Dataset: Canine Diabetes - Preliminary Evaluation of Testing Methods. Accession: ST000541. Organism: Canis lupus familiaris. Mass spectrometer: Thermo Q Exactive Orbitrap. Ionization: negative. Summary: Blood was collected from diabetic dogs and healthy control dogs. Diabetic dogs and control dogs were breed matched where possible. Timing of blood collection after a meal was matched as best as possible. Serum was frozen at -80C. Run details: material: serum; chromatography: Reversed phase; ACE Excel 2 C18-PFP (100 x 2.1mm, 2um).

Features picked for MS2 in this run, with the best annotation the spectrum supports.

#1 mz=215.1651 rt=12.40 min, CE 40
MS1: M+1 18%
{"peakList": [[53.9815, 10], [59.0130, 52, "C2H3O2-"], [86.9418, 10], [125.8730, 53], [169.1603, 100, "C11H21O- loss of CH2O2"], [177.9031, 19], [215.1663, 94, "C12H23O3- (precursor)"]]}
ID: The ion is C12H23O3-.

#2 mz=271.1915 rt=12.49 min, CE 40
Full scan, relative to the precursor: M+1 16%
{"peakList": [[63.0346, 10], [82.1084, 10], [209.1909, 91, "C14H25O- loss of CH2O3"], [253.1803, 77, "C15H25O3- loss of H2O"], [271.1919, 100, "C15H27O4- (precursor)"]]}
ID: Ion C15H27O4-, likely [M-H]- of C15H28O4; structure open. Class: Fatty Acyls.
Candidates for C15H28O4 [M-H]-, with the chance of each: Pentadecanedioic acid, O=C(O)CCCCCCCCCCCCCC(=O)O, p=0.46 | 2,6,10-trimethyldodecanedioic acid, CC(CCCC(C)CC(=O)O)CCCC(C)C(=O)O, p=0.04 | not listed, p=0.50

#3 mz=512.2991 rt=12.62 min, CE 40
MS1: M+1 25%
{"peakList": [[68.9219, 13], [78.9588, 15, "O3P-"], [129.8475, 14], [166.1485, 13], [199.8616, 14], [227.2013, 100, "C14H27O2-"], [339.8658, 14], [452.2757, 29]]}
ID: Level 3: LPC 14:0 | C22H46NO7P | [M+HCOO]-.
